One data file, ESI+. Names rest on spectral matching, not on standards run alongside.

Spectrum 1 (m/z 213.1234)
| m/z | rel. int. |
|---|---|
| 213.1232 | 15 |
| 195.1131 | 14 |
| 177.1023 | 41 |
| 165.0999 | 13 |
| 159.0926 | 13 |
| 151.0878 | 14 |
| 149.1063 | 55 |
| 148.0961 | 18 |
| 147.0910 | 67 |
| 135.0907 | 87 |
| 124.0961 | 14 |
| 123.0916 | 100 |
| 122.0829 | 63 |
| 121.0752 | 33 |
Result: C10H17N2O3+; most likely C10H16N2O3 as [M+H]+. No structure assigned. Class: Diazines. Confidence 0.98. Eluted at 165 s.
Structure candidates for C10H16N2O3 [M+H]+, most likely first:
- 4-(5,6-dimethylpyrazin-2-yl)butane-1,2,3-triol, Cc1ncc(CC(O)C(O)CO)nc1C (0.13)
- Cc1cnc(C)c(CC(O)C(O)CO)n1 (in silico) (0.06)
- Cc1cnc(CC(O)C(O)CO)c(C)n1 (in silico) (0.03)
- something else (0.78)
Annotated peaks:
- 213.1232: C10H17N2O3+ (precursor)
- 195.1131: C10H15N2O2+ (loss of H2O)
- 177.1023: C10H13N2O+ (loss of 2 H2O)
- 159.0926: C10H11N2+ (loss of 3 H2O)
- 149.1063: C9H13N2+ (loss of CH2O2 + H2O)
- 123.0916: C7H11N2+ (loss of C3H6O3)
- 122.0829: C7H10N2+•
- 121.0752: C7H9N2+ (loss of C3H8O3)

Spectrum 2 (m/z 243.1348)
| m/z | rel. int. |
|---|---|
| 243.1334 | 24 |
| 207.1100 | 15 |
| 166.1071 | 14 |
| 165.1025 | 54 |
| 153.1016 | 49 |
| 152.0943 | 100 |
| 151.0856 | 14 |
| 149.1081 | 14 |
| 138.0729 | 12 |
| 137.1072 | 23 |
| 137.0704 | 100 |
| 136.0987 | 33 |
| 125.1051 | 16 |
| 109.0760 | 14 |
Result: C11H19N2O4+; most likely C11H18N2O4 as [M+H]+. No structure assigned. Class: Diazines. Confidence 0.97. Eluted at 203 s.
Annotated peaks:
- 243.1334: C11H19N2O4+ (precursor)
- 165.1025: C9H13N2O+ (loss of C2H6O3)
- 153.1016: C8H13N2O+ (loss of C3H6O3)
- 152.0943: C8H12N2O+•
- 151.0856: C8H11N2O+ (loss of C3H8O3)
- 149.1081: C9H13N2+ (loss of C2H6O4)
- 137.1072: C8H13N2+ (loss of C3H6O4)
- 137.0704: C7H9N2O+ (loss of C4H10O3)
- 136.0987: C8H12N2+•
- 109.0760: C6H9N2+ (loss of C5H10O4)

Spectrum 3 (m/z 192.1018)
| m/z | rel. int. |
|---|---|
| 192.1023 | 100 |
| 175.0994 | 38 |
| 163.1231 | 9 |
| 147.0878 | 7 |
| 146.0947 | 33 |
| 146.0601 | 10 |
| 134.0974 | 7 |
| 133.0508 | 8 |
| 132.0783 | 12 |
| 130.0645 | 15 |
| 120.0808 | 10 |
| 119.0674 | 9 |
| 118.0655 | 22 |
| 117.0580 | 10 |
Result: Composition C11H14NO2+; not identified further. Confidence 0.98. Eluted at 187 s.
Annotated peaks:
- 192.1023: C11H14NO2+ (precursor)
- 175.0994: C11H13NO+•
- 146.0601: C9H8NO+ (loss of C2H6O)
- 134.0974: C9H12N+ (loss of C2H2O2)
- 130.0645: C9H8N+ (loss of C2H6O2)
- 120.0808: C8H10N+ (loss of C3H4O2)
- 118.0655: C8H8N+ (loss of C3H6O2)
- 117.0580: C8H7N+•

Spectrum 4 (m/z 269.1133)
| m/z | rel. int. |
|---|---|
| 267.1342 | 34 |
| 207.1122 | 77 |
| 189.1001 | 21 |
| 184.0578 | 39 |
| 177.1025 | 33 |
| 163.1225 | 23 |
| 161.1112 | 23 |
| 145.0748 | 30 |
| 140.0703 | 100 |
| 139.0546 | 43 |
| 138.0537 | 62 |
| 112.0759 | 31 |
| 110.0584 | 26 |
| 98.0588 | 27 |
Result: C12H17N2O5+; most likely C12H16N2O5 as [M+H]+. No structure assigned. Confidence 0.88. Eluted at 182 s.
Annotated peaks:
- 207.1122: C11H15N2O2+ (loss of CH2O3)
- 177.1025: C10H13N2O+ (loss of C2H4O4)
- 163.1225: C10H15N2+ (loss of C2H2O5)
- 145.0748: C9H9N2+ (loss of C3H8O5)
- 140.0703: C7H10NO2+ (loss of C5H7NO3)
- 139.0546: C11H7+ (loss of CH10N2O5)
- 138.0537: C7H8NO2+ (loss of C5H9NO3)
- 112.0759: C6H10NO+ (loss of C6H7NO4)
- 98.0588: C5H8NO+ (loss of C7H9NO4)

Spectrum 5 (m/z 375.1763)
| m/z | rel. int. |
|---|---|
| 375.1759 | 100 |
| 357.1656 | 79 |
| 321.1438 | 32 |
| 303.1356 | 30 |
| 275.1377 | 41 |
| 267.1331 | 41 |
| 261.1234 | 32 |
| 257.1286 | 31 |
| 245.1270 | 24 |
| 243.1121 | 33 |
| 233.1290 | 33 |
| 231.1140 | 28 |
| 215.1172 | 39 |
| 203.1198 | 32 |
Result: C16H27N2O8+; most likely C16H26N2O8 as [M+H]+. No structure assigned. Confidence 0.97. Eluted at 195 s.
Annotated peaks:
- 375.1759: C16H27N2O8+ (precursor)
- 357.1656: C16H25N2O7+ (loss of H2O)
- 321.1438: C16H21N2O5+ (loss of 3 H2O)
- 303.1356: C16H19N2O4+ (loss of H8O4)
- 275.1377: C15H19N2O3+ (loss of CH8O5)
- 267.1331: C13H19N2O4+ (loss of C3H8O4)
- 261.1234: C14H17N2O3+ (loss of C2H10O5)
- 257.1286: C15H17N2O2+ (loss of CH10O6)
- 245.1270: C14H17N2O2+ (loss of C2H10O6)
- 243.1121: C14H15N2O2+ (loss of C2H12O6)
- 233.1290: C13H17N2O2+ (loss of C3H10O6)
- 231.1140: C13H15N2O2+ (loss of C3H12O6)
- 215.1172: C13H15N2O+ (loss of C3H12O7)

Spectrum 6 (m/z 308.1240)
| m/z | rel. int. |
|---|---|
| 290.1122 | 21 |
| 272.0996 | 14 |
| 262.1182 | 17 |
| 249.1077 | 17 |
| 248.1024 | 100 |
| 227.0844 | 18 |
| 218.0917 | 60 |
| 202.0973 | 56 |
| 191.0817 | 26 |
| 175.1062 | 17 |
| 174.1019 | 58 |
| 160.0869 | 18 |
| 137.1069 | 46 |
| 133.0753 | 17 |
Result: C14H18N3O5+; most likely C14H17N3O5 as [M+H]+. No structure assigned. Confidence 0.90. Eluted at 155 s.
Annotated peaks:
- 290.1122: C14H16N3O4+ (loss of H2O)
- 262.1182: C13H16N3O3+ (loss of CH2O2)
- 248.1024: C12H14N3O3+ (loss of C2H4O2)
- 218.0917: C11H12N3O2+ (loss of C3H6O3)
- 202.0973: C11H12N3O+ (loss of C3H6O4)
- 191.0817: C10H11N2O2+ (loss of C4H7NO3)
- 174.1019: C10H12N3+ (loss of C4H6O5)
- 160.0869: C9H10N3+ (loss of C5H8O5)
- 137.1069: C8H13N2+ (loss of C6H5NO5)
- 133.0753: C8H9N2+ (loss of C6H9NO5)

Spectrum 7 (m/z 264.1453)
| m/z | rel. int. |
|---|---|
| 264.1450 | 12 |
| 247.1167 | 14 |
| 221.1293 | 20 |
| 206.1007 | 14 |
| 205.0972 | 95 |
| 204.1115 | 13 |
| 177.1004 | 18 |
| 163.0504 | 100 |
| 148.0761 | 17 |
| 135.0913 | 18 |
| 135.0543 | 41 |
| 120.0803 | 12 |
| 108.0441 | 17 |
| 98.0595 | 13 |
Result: Ion formula probably C12H18N5O2+. Confidence 0.66. Eluted at 215 s.
Annotated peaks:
- 264.1450: C12H18N5O2+ (precursor)
- 205.0972: C11H13N2O2+ (loss of CH5N3)
- 204.1115: C11H14N3O+ (loss of CH4N2O)
- 177.1004: C8H11N5+•
- 163.0504: C8H7N2O2+ (loss of C4H11N3)
- 148.0761: C9H10NO+ (loss of C3H8N4O)
- 135.0543: C7H7N2O+ (loss of C5H11N3O)
- 120.0803: C8H10N+ (loss of C4H8N4O2)
- 108.0441: C6H6NO+ (loss of C6H12N4O)
- 98.0595: C5H8NO+ (loss of C7H10N4O)

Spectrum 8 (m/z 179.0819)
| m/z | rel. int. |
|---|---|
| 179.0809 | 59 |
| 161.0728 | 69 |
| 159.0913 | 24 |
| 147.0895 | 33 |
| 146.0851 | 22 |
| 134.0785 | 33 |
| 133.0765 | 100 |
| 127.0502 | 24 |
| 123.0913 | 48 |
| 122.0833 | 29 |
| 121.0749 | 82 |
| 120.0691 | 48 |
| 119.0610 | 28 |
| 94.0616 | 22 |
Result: Composition C9H11N2O2+; not identified further. Confidence 0.99. Eluted at 143 s.
Annotated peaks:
- 179.0809: C9H11N2O2+ (precursor)
- 133.0765: C8H9N2+ (loss of CH2O2)
- 127.0502: C5H7N2O2+ (loss of C4H4)
- 123.0913: C7H11N2+ (loss of C2O2)
- 122.0833: C7H10N2+•
- 121.0749: C7H9N2+ (loss of C2H2O2)
- 120.0691: C7H8N2+•
- 119.0610: C7H7N2+ (loss of C2H4O2)

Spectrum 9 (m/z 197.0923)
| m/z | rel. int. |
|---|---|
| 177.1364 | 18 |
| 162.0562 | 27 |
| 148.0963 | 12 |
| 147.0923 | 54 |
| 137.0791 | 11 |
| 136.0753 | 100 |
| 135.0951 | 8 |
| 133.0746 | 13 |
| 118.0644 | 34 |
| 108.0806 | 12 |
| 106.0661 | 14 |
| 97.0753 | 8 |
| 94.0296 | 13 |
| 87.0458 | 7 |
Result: Composition C9H13N2O3+; not identified further. Confidence 0.99. Eluted at 205 s.
Annotated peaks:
- 136.0753: C8H10NO+ (loss of CH3NO2)
- 118.0644: C8H8N+ (loss of CH5NO3)
- 108.0806: C7H10N+ (loss of C2H3NO3)
- 106.0661: C7H8N+ (loss of C2H5NO3)
- 97.0753: C5H9N2+ (loss of C4H4O3)
- 94.0296: C5H4NO+ (loss of C4H9NO2)

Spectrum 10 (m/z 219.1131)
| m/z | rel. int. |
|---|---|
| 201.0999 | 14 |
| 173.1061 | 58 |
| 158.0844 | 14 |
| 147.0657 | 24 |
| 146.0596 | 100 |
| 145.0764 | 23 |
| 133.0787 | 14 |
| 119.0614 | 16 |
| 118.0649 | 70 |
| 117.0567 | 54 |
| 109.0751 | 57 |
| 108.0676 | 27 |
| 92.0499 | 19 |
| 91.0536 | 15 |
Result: Composition C12H15N2O2+; not identified further. Confidence 0.97. Eluted at 211 s.
Annotated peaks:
- 173.1061: C11H13N2+ (loss of CH2O2)
- 158.0844: C10H10N2+•
- 146.0596: C9H8NO+ (loss of C3H7NO)
- 145.0764: C9H9N2+ (loss of C3H6O2)
- 118.0649: C8H8N+ (loss of C4H7NO2)
- 117.0567: C8H7N+•
- 109.0751: C6H9N2+ (loss of C6H6O2)
- 108.0676: C6H8N2+•
- 92.0499: C6H6N+ (loss of C6H9NO2)
- 91.0536: C7H7+ (loss of C5H8N2O2)

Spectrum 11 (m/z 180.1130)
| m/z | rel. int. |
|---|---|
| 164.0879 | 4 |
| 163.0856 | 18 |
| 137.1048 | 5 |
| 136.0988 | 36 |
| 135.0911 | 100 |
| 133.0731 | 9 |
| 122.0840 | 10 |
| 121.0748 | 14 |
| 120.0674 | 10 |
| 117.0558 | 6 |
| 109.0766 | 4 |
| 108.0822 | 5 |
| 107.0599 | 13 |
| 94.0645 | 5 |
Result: C9H14N3O+; most likely C9H13N3O as [M+H]+. No structure assigned. Class: Diazines. Confidence 0.80. Eluted at 213 s.
Annotated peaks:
- 163.0856: C9H11N2O+ (loss of NH3)
- 136.0988: C8H12N2+•
- 121.0748: C7H9N2+ (loss of C2H5NO)
- 109.0766: C6H9N2+ (loss of C3H5NO)
- 107.0599: C6H7N2+ (loss of C3H7NO)
- 94.0645: C6H8N+ (loss of C3H6N2O)

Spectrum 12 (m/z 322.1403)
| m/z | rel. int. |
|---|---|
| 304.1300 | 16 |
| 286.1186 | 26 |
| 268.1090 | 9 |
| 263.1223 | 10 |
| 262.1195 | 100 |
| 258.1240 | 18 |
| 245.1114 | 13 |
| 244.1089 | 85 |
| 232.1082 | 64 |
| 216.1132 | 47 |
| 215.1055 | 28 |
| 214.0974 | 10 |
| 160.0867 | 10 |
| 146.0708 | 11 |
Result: C15H20N3O5+; most likely C15H19N3O5 as [M+H]+. No structure assigned. Confidence 0.98. Eluted at 201 s.
Annotated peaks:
- 304.1300: C15H18N3O4+ (loss of H2O)
- 286.1186: C15H16N3O3+ (loss of 2 H2O)
- 268.1090: C15H14N3O2+ (loss of 3 H2O)
- 262.1195: C13H16N3O3+ (loss of C2H4O2)
- 258.1240: C14H16N3O2+ (loss of CH2O2 + H2O)
- 244.1089: C13H14N3O2+ (loss of C2H6O3)
- 232.1082: C12H14N3O2+ (loss of C3H6O3)
- 216.1132: C12H14N3O+ (loss of C3H6O4)
- 215.1055: C14H15O2+ (loss of CH5N3O3)
- 214.0974: C12H12N3O+ (loss of C3H8O4)
- 160.0867: C9H10N3+ (loss of C6H10O5)
- 146.0708: C8H8N3+ (loss of C7H12O5)

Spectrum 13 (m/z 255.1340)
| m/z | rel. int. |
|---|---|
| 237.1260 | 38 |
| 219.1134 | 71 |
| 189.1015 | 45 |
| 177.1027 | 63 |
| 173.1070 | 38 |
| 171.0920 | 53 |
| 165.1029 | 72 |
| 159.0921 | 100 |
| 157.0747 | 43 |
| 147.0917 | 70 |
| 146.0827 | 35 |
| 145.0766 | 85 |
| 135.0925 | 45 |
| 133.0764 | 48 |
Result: Composition C12H19N2O4+; not identified further. Confidence 0.99. Eluted at 224 s.
Annotated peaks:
- 219.1134: C12H15N2O2+ (loss of 2 H2O)
- 189.1015: C11H13N2O+ (loss of CH6O3)
- 177.1027: C10H13N2O+ (loss of C2H6O3)
- 173.1070: C11H13N2+ (loss of CH6O4)
- 171.0920: C11H11N2+ (loss of CH8O4)
- 165.1029: C9H13N2O+ (loss of C3H6O3)
- 159.0921: C10H11N2+ (loss of C2H8O4)
- 157.0747: C10H9N2+ (loss of C2H10O4)
- 145.0766: C9H9N2+ (loss of C3H10O4)
- 133.0764: C8H9N2+ (loss of C4H10O4)

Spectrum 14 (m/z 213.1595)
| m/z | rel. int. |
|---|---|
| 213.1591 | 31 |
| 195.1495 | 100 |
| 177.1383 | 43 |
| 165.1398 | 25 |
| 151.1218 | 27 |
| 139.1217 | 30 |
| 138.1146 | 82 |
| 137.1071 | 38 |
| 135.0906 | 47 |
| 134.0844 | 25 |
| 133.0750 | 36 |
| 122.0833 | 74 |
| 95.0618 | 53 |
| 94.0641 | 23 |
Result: Composition C11H21N2O2+; not identified further. Confidence 1.00. Eluted at 157 s.
Annotated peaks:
- 213.1591: C11H21N2O2+ (precursor)
- 195.1495: C11H19N2O+ (loss of H2O)
- 177.1383: C11H17N2+ (loss of 2 H2O)
- 151.1218: C9H15N2+ (loss of C2H6O2)
- 139.1217: C8H15N2+ (loss of C3H6O2)
- 137.1071: C8H13N2+ (loss of C3H8O2)
- 134.0844: C8H10N2+•
- 133.0750: C8H9N2+ (loss of C3H12O2)
- 122.0833: C7H10N2+•
- 94.0641: C6H8N+ (loss of C5H13NO2)

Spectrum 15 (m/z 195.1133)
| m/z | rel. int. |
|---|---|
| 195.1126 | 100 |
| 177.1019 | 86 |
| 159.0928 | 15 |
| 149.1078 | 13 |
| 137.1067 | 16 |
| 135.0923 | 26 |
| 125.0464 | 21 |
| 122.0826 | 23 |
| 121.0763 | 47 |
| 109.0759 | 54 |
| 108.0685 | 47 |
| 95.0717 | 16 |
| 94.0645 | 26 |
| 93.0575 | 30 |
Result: C10H15N2O2+; most likely C10H14N2O2 as [M+H]+. No structure assigned. Class: Carboxylic acids and derivatives. Confidence 0.98. Eluted at 161 s.
Annotated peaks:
- 195.1126: C10H15N2O2+ (precursor)
- 177.1019: C10H13N2O+ (loss of H2O)
- 159.0928: C10H11N2+ (loss of 2 H2O)
- 149.1078: C9H13N2+ (loss of CH2O2)
- 137.1067: C8H13N2+ (loss of C2H2O2)
- 125.0464: C6H7NO2+•
- 122.0826: C7H10N2+•
- 121.0763: C7H9N2+ (loss of C3H6O2)
- 109.0759: C6H9N2+ (loss of C4H6O2)
- 108.0685: C6H8N2+•
- 94.0645: C6H8N+ (loss of C4H7NO2)
- 93.0575: C6H7N+•

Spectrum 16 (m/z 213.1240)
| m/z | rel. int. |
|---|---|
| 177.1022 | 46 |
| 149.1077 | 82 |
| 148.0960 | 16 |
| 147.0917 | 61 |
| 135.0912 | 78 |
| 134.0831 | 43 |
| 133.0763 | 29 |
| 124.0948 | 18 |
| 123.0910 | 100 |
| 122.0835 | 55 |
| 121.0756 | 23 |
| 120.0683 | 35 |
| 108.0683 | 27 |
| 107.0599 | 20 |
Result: C10H17N2O3+; most likely C10H16N2O3 as [M+H]+. No structure assigned. Class: Diazines. Confidence 0.97. Eluted at 203 s.
Structure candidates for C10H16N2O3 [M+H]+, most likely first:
- 4-(5,6-dimethylpyrazin-2-yl)butane-1,2,3-triol, Cc1ncc(CC(O)C(O)CO)nc1C (0.13)
- Cc1cnc(C)c(CC(O)C(O)CO)n1 (in silico) (0.06)
- Cc1cnc(CC(O)C(O)CO)c(C)n1 (in silico) (0.03)
- something else (0.78)
Annotated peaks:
- 177.1022: C10H13N2O+ (loss of 2 H2O)
- 149.1077: C9H13N2+ (loss of CH2O2 + H2O)
- 134.0831: C8H10N2+•
- 133.0763: C8H9N2+ (loss of C2H8O3)
- 123.0910: C7H11N2+ (loss of C3H6O3)
- 122.0835: C7H10N2+•
- 121.0756: C7H9N2+ (loss of C3H8O3)
- 120.0683: C7H8N2+•
- 108.0683: C6H8N2+•
- 107.0599: C6H7N2+ (loss of C4H10O3)

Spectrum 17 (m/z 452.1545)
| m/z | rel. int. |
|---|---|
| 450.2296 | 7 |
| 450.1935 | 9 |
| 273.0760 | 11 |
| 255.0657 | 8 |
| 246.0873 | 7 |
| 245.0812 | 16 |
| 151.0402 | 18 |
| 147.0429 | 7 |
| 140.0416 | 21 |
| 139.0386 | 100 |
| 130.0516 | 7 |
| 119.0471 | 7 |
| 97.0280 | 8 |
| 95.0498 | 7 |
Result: Composition C21H26NO10+; not identified further. Confidence 0.93. Eluted at 146 s.
Annotated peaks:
- 273.0760: C15H13O5+ (loss of C6H13NO5)
- 255.0657: C15H11O4+ (loss of C6H15NO6)
- 245.0812: C14H13O4+
- 147.0429: C9H7O2+
- 139.0386: C7H7O3+
- 97.0280: C5H5O2+
- 95.0498: C6H7O+

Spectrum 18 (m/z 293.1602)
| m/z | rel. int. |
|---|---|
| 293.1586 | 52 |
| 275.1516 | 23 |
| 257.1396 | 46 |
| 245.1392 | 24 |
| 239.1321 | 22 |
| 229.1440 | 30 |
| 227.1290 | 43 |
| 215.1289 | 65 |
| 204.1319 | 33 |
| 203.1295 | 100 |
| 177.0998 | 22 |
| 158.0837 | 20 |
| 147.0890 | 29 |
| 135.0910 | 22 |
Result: C14H21N4O3+; most likely C14H20N4O3 as [M+H]+. No structure assigned. Confidence 0.93. Eluted at 141 s.
Annotated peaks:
- 293.1586: C14H21N4O3+ (precursor)
- 275.1516: C14H19N4O2+ (loss of H2O)
- 257.1396: C14H17N4O+ (loss of 2 H2O)
- 245.1392: C13H17N4O+ (loss of CH4O2)
- 229.1440: C13H17N4+ (loss of CH2O2 + H2O)
- 227.1290: C13H15N4+ (loss of CH6O3)
- 215.1289: C12H15N4+ (loss of C2H6O3)
- 203.1295: C11H15N4+ (loss of C3H6O3)
- 158.0837: C10H10N2+•

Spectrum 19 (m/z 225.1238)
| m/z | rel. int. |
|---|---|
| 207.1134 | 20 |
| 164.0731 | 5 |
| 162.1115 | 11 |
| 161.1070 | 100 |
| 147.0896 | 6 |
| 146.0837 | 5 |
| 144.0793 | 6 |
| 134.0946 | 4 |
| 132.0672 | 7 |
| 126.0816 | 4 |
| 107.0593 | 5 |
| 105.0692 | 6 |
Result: C11H17N2O3+; most likely C11H16N2O3 as [M+H]+. No structure assigned. Confidence 0.94. Eluted at 211 s.
Annotated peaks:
- 207.1134: C11H15N2O2+ (loss of H2O)
- 161.1070: C10H13N2+ (loss of CH2O2 + H2O)
- 107.0593: C6H7N2+ (loss of C5H10O3)
- 105.0692: C8H9+ (loss of C3H8N2O3)

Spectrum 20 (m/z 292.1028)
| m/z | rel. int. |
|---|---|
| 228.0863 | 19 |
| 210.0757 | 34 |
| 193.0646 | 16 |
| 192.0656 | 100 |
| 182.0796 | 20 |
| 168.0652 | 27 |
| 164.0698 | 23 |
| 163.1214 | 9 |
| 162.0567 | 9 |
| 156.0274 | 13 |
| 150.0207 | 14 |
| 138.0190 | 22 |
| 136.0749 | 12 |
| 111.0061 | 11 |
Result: C11H18NO8+; most likely C11H17NO8 as [M+H]+. No structure assigned. Class: Carboxylic acids and derivatives. Confidence 0.95. Eluted at 170 s.
Structure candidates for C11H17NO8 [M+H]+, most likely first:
- CC(C)C(NC(=O)CC(O)(CC(=O)O)C(=O)O)C(=O)O (in silico) (0.10)
- CC(C)C(NC(=O)C(O)(CC(=O)O)CC(=O)O)C(=O)O (in silico) (0.08)
- something else (0.82)
Annotated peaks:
- 228.0863: C10H14NO5+ (loss of CH2O2 + H2O)
- 210.0757: C10H12NO4+ (loss of CH6O4)
- 192.0656: C10H10NO3+ (loss of CH8O5)
- 182.0796: C9H12NO3+ (loss of C2H6O5)
- 168.0652: C8H10NO3+ (loss of C3H8O5)
- 164.0698: C9H10NO2+ (loss of C2H8O6)
- 138.0190: C6H4NO3+ (loss of C5H14O5)
- 136.0749: C8H10NO+ (loss of C3H8O7)

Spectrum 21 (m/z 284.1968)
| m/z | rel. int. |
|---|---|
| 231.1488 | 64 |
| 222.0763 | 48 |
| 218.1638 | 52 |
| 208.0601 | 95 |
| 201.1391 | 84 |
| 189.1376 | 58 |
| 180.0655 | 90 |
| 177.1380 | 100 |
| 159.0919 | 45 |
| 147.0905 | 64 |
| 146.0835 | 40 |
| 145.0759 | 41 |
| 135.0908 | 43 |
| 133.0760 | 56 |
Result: C14H26N3O3+; most likely C14H25N3O3 as [M+H]+. No structure assigned. Class: Diazines. Confidence 0.91. Eluted at 152 s.
Annotated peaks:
- 231.1488: C14H19N2O+ (loss of 2 H2O + NH3)
- 218.1638: C13H20N3+ (loss of CH6O3)
- 201.1391: C13H17N2+ (loss of CH9NO3)
- 189.1376: C12H17N2+ (loss of C2H9NO3)
- 177.1380: C11H17N2+ (loss of C3H9NO3)
- 146.0835: C9H10N2+•
- 145.0759: C9H9N2+ (loss of C5H17NO3)
- 133.0760: C8H9N2+ (loss of C6H17NO3)

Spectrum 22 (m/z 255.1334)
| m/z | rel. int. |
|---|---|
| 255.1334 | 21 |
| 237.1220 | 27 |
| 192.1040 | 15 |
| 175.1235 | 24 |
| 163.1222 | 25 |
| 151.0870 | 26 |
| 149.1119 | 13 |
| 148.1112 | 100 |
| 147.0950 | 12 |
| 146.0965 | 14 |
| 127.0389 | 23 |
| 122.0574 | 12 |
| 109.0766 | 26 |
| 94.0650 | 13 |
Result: Ion formula probably C12H19N2O4+. Confidence 0.79. Eluted at 168 s.
Structure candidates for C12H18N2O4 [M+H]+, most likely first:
- pyrraline, NC(CCCCn1c(C=O)ccc1CO)C(=O)O (0.43)
- something else (0.57)
Annotated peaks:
- 255.1334: C12H19N2O4+ (precursor)
- 237.1220: C12H17N2O3+ (loss of H2O)
- 175.1235: C11H15N2+ (loss of CH4O4)
- 163.1222: C10H15N2+ (loss of C2H4O4)
- 151.0870: C8H11N2O+ (loss of C4H8O3)
- 148.1112: C10H14N+ (loss of C2H5NO4)
- 146.0965: C10H12N+ (loss of C2H7NO4)
- 127.0389: C6H7O3+ (loss of C6H12N2O)
- 109.0766: C6H9N2+ (loss of C6H10O4)
- 94.0650: C6H8N+ (loss of C6H11NO4)

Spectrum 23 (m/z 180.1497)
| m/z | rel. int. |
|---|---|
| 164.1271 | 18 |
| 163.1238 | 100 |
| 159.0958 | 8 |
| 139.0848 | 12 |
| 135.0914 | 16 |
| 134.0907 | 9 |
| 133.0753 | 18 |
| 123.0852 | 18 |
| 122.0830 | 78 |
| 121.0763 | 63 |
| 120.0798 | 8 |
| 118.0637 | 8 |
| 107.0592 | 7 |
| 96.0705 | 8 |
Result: C10H18N3+; most likely C10H17N3 as [M+H]+. No structure assigned. Confidence 0.90. Eluted at 167 s.
Annotated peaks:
- 163.1238: C10H15N2+ (loss of NH3)
- 122.0830: C7H10N2+•
- 121.0763: C7H9N2+ (loss of C3H9N)
- 120.0798: C8H10N+ (loss of C2H8N2)
- 107.0592: C6H7N2+ (loss of C4H11N)

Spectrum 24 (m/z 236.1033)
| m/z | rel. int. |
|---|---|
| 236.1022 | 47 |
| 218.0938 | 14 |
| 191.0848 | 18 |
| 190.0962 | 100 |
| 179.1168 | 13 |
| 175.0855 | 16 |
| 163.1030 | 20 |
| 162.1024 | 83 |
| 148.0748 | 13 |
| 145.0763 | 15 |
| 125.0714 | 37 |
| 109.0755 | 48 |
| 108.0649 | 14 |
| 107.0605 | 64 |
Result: Composition C11H14N3O3+; not identified further. Confidence 0.99. Eluted at 217 s.
Annotated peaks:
- 236.1022: C11H14N3O3+ (precursor)
- 218.0938: C11H12N3O2+ (loss of H2O)
- 190.0962: C10H12N3O+ (loss of CH2O2)
- 175.0855: C10H11N2O+ (loss of CH3NO2)
- 162.1024: C9H12N3+ (loss of C2H2O3)
- 148.0748: C9H10NO+ (loss of C2H4N2O2)
- 145.0763: C9H9N2+ (loss of C2H5NO3)
- 125.0714: C6H9N2O+ (loss of C5H5NO2)
- 109.0755: C6H9N2+ (loss of C5H5NO3)
- 107.0605: C6H7N2+ (loss of C5H7NO3)

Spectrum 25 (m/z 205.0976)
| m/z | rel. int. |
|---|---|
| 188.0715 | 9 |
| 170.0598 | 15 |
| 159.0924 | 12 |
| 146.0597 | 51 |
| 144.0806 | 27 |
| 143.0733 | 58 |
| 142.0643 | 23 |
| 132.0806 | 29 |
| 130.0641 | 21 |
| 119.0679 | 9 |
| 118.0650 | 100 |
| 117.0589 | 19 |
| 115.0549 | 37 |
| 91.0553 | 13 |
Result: Level 2: Tryptophan | C11H12N2O2 | [M+H]+ | NC(Cc1c[nH]c2ccccc12)C(=O)O. Belongs to Indoles and derivatives. Eluted at 166 s.
Annotated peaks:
- 170.0598: C11H8NO+ (loss of H2O + NH3)
- 159.0924: C10H11N2+ tryptophan immonium
- 146.0597: C9H8NO+ (loss of C2H5NO)
- 144.0806: C10H10N+ (loss of CH3NO2)
- 143.0733: C10H9N+•
- 142.0643: C10H8N+ (loss of CH5NO2)
- 132.0806: C9H10N+ (piece *Cc1c[nH]c2ccccc12)
- 130.0641: C9H8N+ indolylmethyl (quinolinium)
- 118.0650: C8H8N+ (piece *c1c[nH]c2ccccc12)
- 115.0549: C9H7+ (loss of C2H6N2O2)
- 91.0553: C7H7+ (loss of C4H6N2O2)

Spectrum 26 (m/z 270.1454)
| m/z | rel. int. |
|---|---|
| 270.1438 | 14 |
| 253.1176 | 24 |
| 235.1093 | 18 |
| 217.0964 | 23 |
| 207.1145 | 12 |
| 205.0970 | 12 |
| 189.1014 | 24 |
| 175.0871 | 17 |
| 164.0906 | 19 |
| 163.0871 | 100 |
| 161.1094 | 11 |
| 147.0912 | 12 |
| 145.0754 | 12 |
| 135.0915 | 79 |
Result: C12H20N3O4+; most likely C12H19N3O4 as [M+H]+. No structure assigned. Confidence 0.87. Eluted at 142 s.
Annotated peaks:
- 270.1438: C12H20N3O4+ (precursor)
- 253.1176: C12H17N2O4+ (loss of NH3)
- 235.1093: C12H15N2O3+ (loss of H2O + NH3)
- 217.0964: C12H13N2O2+ (loss of 2 H2O + NH3)
- 205.0970: C11H13N2O2+ (loss of CH7NO2)
- 189.1014: C11H13N2O+ (loss of CH7NO3)
- 175.0871: C10H11N2O+ (loss of C2H9NO3)
- 163.0871: C9H11N2O+ (loss of C3H9NO3)
- 145.0754: C9H9N2+ (loss of C3H11NO4)

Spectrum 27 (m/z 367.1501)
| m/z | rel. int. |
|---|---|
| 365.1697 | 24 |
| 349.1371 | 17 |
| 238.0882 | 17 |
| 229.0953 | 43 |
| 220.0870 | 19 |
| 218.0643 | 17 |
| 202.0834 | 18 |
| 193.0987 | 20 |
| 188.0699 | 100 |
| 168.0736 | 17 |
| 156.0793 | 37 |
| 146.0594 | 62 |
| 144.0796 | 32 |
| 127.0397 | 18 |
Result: C17H23N2O7+; most likely C17H22N2O7 as [M+H]+. No structure assigned. Confidence 0.99. Eluted at 174 s.
Structure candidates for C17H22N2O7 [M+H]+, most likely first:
- 1-beta-D-Glucopyranosyl-L-tryptophan, NC(Cc1cn(C2OC(CO)C(O)C(O)C2O)c2ccccc12)C(=O)O (0.45)
- N-(1-Deoxy-1-fructosyl)tryptophan, O=C(O)C(Cc1c[nH]c2ccccc12)NCC1(O)OC(CO)C(O)C1O (0.08)
- O=C(O)C(Cc1c[nH]c2ccccc12)NC1OC(CO)C(O)C(O)C1O (0.06)
- NC(Cc1c[nH]c2ccccc12)C(=O)OC1C(O)OC(CO)C(O)C1O (0.05)
- O=CC(NC(Cc1c[nH]c2ccccc12)C(=O)O)C(O)C(O)C(O)CO (in silico) (0.04)
- something else (0.32)
Annotated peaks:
- 349.1371: C17H21N2O6+ (loss of H2O)
- 229.0953: C13H13N2O2+ (loss of C4H10O5)
- 220.0870: C16H12O+•
- 218.0643: C8H12NO6+ (loss of C9H11NO)
- 188.0699: C11H10NO2+ (loss of C6H13NO5)
- 146.0594: C9H8NO+
- 144.0796: C10H10N+
- 127.0397: C6H7O3+

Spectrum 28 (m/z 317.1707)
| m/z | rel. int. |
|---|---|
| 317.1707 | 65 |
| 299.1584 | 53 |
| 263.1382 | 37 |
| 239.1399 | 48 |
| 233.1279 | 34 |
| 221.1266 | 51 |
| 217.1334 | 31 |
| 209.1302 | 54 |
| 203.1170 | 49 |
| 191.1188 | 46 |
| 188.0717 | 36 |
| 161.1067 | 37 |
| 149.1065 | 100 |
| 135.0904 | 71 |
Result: C14H25N2O6+; most likely C14H24N2O6 as [M+H]+. No structure assigned. Class: Diazines. Confidence 0.95. Eluted at 163 s.
Annotated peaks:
- 317.1707: C14H25N2O6+ (precursor)
- 299.1584: C14H23N2O5+ (loss of H2O)
- 263.1382: C14H19N2O3+ (loss of 3 H2O)
- 239.1399: C12H19N2O3+ (loss of C2H6O3)
- 233.1279: C13H17N2O2+ (loss of CH8O4)
- 221.1266: C12H17N2O2+ (loss of C2H8O4)
- 217.1334: C13H17N2O+ (loss of CH8O5)
- 203.1170: C12H15N2O+ (loss of C2H10O5)
- 191.1188: C11H15N2O+ (loss of C3H10O5)
- 188.0717: C11H10NO2+ (loss of C3H15NO4)
- 161.1067: C10H13N2+ (loss of C4H12O6)
- 149.1065: C9H13N2+ (loss of C5H12O6)

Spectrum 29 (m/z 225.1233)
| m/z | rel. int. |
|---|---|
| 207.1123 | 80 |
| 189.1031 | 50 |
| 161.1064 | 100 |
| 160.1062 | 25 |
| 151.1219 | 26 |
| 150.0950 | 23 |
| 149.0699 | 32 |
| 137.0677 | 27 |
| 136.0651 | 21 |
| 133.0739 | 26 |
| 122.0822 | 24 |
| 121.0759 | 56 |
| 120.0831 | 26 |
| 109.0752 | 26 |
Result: C11H17N2O3+; most likely C11H16N2O3 as [M+H]+. No structure assigned. Confidence 0.73. Eluted at 150 s.
Annotated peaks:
- 207.1123: C11H15N2O2+ (loss of H2O)
- 189.1031: C11H13N2O+ (loss of 2 H2O)
- 161.1064: C10H13N2+ (loss of CH2O2 + H2O)
- 151.1219: C9H15N2+ (loss of C2H2O3)
- 149.0699: C8H9N2O+ (loss of C3H8O2)
- 121.0759: C7H9N2+ (loss of C4H8O3)
- 109.0752: C6H9N2+ (loss of C5H8O3)

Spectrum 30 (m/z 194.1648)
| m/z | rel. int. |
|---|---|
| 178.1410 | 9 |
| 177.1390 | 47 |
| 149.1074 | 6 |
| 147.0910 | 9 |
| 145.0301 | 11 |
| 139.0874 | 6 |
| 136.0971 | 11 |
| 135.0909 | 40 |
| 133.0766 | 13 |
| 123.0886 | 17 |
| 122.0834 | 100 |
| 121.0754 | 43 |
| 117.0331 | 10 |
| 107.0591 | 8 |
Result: C11H20N3+; most likely C11H19N3 as [M+H]+. No structure assigned. Confidence 0.96. Eluted at 228 s.
Annotated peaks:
- 177.1390: C11H17N2+ (loss of NH3)
- 149.1074: C9H13N2+ (loss of C2H7N)
- 122.0834: C7H10N2+•
- 121.0754: C7H9N2+ (loss of C4H11N)
- 107.0591: C6H7N2+ (loss of C5H13N)

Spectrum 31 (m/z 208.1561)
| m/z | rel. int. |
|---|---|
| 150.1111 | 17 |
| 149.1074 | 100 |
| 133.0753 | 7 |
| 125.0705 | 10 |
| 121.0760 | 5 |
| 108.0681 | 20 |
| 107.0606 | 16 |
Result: C10H18N5+; most likely C10H17N5 as [M+H]+. No structure assigned. Confidence 0.91. Eluted at 222 s.
Annotated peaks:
- 149.1074: C9H13N2+ (loss of CH5N3)
- 133.0753: C8H9N2+ (loss of C2H9N3)
- 121.0760: C7H9N2+ (loss of C3H9N3)
- 108.0681: C6H8N2+•
- 107.0606: C6H7N2+ (loss of C4H11N3)

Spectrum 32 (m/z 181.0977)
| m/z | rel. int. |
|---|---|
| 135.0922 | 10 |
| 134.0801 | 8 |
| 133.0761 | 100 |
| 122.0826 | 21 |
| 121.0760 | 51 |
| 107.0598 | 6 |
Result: Composition C9H13N2O2+; not identified further. Confidence 1.00. Eluted at 216 s.
Annotated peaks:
- 133.0761: C8H9N2+ (loss of CH4O2)
- 122.0826: C7H10N2+•
- 121.0760: C7H9N2+ (loss of C2H4O2)
- 107.0598: C6H7N2+ (loss of C3H6O2)

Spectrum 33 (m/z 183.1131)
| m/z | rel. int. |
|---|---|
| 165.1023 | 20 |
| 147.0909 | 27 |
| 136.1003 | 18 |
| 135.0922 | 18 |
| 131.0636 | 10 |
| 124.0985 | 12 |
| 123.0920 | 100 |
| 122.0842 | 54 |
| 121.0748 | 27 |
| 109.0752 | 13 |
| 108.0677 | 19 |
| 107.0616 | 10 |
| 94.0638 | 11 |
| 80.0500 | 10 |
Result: C9H15N2O2+; most likely C9H14N2O2 as [M+H]+. No structure assigned. Class: Diazines. Confidence 0.86. Eluted at 190 s.
Structure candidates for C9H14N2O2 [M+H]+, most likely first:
- Cc1cnc(C)c(CC(O)CO)n1 (in silico) (0.06)
- Cc1cnc(CC(O)CO)c(C)n1 (in silico) (0.04)
- 3-(5,6-dimethylpyrazin-2-yl)propane-1,2-diol, Cc1ncc(CC(O)CO)nc1C (in silico) (0.04)
- something else (0.86)
Annotated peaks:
- 165.1023: C9H13N2O+ (loss of H2O)
- 136.1003: C8H12N2+•
- 123.0920: C7H11N2+ (loss of C2H4O2)
- 122.0842: C7H10N2+•
- 121.0748: C7H9N2+ (loss of C2H6O2)
- 109.0752: C6H9N2+ (loss of C3H6O2)
- 108.0677: C6H8N2+•
- 80.0500: C5H6N+ (loss of C4H9NO2)

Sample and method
Organism: Solanum tuberosum
Acquired on: maXis Impact
Flesh color: Red
Method: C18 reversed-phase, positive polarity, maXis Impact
Treatment: Chips
Material: potato tuber
Strain: Mountain Rose
Study: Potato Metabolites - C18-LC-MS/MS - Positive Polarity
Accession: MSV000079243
